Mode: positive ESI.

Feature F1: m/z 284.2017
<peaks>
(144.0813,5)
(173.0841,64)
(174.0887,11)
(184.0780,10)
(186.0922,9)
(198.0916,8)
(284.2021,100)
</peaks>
Ion C19H26NO+, likely [M+H]+ of C19H25NO; structure open. Likely class: Quinolines and derivatives. RT = 18.3 min.
Peak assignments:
  284.2021 = C19H26NO+ precursor
  198.0916 = C13H12NO+
  186.0922 = C12H12NO+
  173.0841 = C11H11NO+•
  144.0813 = C10H10N+
Possible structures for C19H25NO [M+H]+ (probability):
  3-methyl-2-[(E)-non-2-enyl]-1H-quinolin-4-one, CCCCCCC=CCc1[nH]c2ccccc2c(=O)c1C 0.30
  2-methyl-3-[(Z)-non-2-enyl]-1H-quinolin-4-one, CCCCCCC=CCc1c(C)[nH]c2ccccc2c1=O 0.06
  none of these 0.64

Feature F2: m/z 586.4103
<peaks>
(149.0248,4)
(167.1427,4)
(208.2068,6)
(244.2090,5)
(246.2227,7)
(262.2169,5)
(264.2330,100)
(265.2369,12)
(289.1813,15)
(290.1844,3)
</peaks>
Unassigned. RT = 18.1 min

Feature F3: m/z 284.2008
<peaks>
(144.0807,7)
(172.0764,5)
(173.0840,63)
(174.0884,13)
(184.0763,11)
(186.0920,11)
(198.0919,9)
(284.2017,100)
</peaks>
Ion C19H26NO+, likely [M+H]+ of C19H25NO; structure open. Likely class: Quinolines and derivatives. RT = 18.0 min.
Peak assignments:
  284.2017 = C19H26NO+ precursor
  198.0919 = C13H12NO+
  186.0920 = C12H12NO+
  184.0763 = C12H10NO+
  173.0840 = C11H11NO+•
  172.0764 = C11H10NO+
  144.0807 = C10H10N+
Possible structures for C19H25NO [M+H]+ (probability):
  3-methyl-2-[(E)-non-2-enyl]-1H-quinolin-4-one, CCCCCCC=CCc1[nH]c2ccccc2c(=O)c1C 0.30
  2-methyl-3-[(Z)-non-2-enyl]-1H-quinolin-4-one, CCCCCCC=CCc1c(C)[nH]c2ccccc2c1=O 0.06
  none of these 0.64

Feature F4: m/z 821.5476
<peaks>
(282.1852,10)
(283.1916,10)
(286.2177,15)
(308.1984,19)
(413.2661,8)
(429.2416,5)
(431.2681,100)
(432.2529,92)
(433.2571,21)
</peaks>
Unknown. RT = 17.8 min

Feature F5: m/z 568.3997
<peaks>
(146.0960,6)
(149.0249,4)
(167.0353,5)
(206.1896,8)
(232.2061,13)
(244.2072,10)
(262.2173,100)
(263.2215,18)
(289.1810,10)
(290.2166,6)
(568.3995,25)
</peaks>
Unassigned. RT = 18.0 min

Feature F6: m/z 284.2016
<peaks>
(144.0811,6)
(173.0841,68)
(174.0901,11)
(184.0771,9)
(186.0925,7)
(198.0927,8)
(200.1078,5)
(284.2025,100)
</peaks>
Ion C19H26NO+, likely [M+H]+ of C19H25NO; structure open. Likely class: Quinolines and derivatives. RT = 18.3 min.
Peak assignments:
  284.2025 = C19H26NO+ precursor
  200.1078 = C13H14NO+
  173.0841 = C11H11NO+•
  144.0811 = C10H10N+
Possible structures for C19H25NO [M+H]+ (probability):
  3-methyl-2-[(E)-non-2-enyl]-1H-quinolin-4-one, CCCCCCC=CCc1[nH]c2ccccc2c(=O)c1C 0.30
  2-methyl-3-[(Z)-non-2-enyl]-1H-quinolin-4-one, CCCCCCC=CCc1c(C)[nH]c2ccccc2c1=O 0.06
  none of these 0.64

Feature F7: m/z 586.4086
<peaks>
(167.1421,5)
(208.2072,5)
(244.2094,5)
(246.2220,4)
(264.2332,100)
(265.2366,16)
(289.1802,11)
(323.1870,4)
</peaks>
Not annotated. RT = 18.1 min

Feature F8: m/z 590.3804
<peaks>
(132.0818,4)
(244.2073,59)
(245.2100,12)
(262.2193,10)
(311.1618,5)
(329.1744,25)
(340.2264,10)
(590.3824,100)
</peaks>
No annotation. RT = 18.0 min

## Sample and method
Species: Burkholderia thailandensis
Mass spectrometer: impact II
Material: bacterial culture extract
MassIVE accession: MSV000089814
